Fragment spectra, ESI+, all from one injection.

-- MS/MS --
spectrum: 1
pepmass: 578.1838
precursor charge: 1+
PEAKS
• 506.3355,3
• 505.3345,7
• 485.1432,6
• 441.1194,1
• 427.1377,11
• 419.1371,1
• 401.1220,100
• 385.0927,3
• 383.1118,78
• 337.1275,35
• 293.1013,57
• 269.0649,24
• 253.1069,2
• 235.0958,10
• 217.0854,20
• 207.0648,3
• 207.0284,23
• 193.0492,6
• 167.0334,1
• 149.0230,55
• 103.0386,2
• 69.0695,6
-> Ion formula C27H32NO13+; adduct and structure open. Confidence 0.99. RT 14.8 min.

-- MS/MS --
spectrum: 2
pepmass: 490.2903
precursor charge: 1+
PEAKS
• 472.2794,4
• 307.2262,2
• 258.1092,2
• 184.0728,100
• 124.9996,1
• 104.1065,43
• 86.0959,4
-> LPC 16:3, C24H44NO7P, [M+H]+; lysophosphatidylcholine by its class-specific fragments. RT 14.8 min.

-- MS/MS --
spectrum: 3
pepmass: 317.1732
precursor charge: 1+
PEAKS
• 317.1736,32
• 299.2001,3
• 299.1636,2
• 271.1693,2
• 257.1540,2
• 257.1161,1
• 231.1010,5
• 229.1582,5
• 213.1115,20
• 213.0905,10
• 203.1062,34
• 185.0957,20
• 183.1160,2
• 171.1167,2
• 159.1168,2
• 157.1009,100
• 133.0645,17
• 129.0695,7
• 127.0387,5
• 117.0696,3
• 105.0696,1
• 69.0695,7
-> Likely formula C19H24O4 ([M+H]+, ion C19H25O4+). Confidence 0.83. RT 14.9 min.

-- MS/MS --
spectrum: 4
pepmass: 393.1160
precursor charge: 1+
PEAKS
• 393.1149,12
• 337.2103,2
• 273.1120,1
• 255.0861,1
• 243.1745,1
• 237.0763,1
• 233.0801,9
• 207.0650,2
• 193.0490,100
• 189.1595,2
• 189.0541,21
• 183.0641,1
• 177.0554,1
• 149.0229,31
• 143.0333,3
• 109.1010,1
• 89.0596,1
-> Ion formula probably C19H21O9+. Confidence 0.61. RT 14.9 min.

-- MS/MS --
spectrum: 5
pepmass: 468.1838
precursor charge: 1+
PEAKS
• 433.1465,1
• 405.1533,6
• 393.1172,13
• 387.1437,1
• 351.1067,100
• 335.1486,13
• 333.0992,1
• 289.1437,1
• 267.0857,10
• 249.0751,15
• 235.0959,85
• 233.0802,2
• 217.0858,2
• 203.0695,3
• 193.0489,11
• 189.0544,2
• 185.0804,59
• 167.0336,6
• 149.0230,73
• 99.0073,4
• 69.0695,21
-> Likely formula C22H26O10 ([M+NH4]+, ion C22H30NO10+). Likely class: Carboxylic acids and derivatives. Confidence 0.93. RT 14.9 min.

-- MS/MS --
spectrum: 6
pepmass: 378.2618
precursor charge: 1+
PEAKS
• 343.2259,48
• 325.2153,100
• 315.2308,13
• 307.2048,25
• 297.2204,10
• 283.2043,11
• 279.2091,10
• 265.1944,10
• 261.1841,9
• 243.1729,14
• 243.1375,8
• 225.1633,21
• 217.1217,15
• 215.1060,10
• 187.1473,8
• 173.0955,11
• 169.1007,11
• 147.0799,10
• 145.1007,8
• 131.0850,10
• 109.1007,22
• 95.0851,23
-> Ion formula C22H36NO4+; adduct and structure open. Confidence 1.00. RT 14.9 min.

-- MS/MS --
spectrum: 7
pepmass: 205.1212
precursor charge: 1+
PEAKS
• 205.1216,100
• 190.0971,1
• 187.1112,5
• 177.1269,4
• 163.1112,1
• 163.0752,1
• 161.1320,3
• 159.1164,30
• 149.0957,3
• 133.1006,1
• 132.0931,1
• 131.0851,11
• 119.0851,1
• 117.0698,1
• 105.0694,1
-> Ion formula C13H17O2+; adduct and structure open. Confidence 1.00. RT 14.9 min.

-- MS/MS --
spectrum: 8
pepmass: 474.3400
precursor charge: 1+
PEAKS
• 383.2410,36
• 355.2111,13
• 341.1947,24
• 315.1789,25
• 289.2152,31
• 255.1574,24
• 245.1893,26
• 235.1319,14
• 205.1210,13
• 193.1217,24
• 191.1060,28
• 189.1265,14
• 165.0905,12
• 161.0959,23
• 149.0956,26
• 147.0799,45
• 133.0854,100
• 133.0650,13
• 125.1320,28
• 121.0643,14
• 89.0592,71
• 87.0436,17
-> Likely formula C25H44O7 ([M+NH4]+, ion C25H48NO7+). Likely class: Benzene and substituted derivatives. Confidence 0.97. RT 15.1 min.

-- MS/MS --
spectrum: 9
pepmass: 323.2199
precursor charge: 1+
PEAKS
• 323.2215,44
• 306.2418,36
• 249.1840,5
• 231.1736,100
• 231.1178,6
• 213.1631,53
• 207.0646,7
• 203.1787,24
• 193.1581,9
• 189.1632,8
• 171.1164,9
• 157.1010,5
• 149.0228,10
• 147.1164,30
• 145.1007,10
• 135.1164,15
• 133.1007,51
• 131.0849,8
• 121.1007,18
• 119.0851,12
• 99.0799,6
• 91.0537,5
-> Ion formula C19H31O4+; adduct and structure open. Confidence 1.00. RT 15.1 min.

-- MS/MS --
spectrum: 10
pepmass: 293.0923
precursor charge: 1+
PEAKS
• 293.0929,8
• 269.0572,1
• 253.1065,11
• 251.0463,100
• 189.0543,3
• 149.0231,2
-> Likely formula C15H17O4P ([M+H]+, ion C15H18O4P+). Likely class: Organic phosphoric acids and derivatives. Confidence 0.98. RT 15.2 min.
Structure candidates for C15H17O4P [M+H]+, most likely first: Isopropyl diphenyl phosphate, CC(C)OP(=O)(Oc1ccccc1)Oc1ccccc1, p=0.33 | not listed, p=0.67

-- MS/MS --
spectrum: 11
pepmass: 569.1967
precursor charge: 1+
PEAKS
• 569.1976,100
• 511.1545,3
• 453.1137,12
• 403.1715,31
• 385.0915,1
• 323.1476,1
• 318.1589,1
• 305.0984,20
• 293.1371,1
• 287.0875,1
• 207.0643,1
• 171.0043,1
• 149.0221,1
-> Likely formula C28H34O11 ([M+Na]+, ion C28H34NaO11+). Likely class: Carboxylic acids and derivatives. Confidence 0.97. RT 15.4 min.

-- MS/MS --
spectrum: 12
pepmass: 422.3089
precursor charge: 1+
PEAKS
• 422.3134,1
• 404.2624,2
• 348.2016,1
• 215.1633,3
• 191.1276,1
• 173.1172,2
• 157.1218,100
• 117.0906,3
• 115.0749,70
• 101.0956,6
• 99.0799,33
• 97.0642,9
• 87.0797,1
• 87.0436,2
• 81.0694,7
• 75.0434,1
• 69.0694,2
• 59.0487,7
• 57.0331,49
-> Likely formula C21H40O7 ([M+NH4]+, ion C21H44NO7+). Confidence 0.92. RT 15.4 min.

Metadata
Source given for the study: environmental samples
Instrument: LTQ Orbitrap Elite
Sample metadata: material: bulk seawater dissolved organic matter; extract: solid phase extraction, PPL 200 mg
Study: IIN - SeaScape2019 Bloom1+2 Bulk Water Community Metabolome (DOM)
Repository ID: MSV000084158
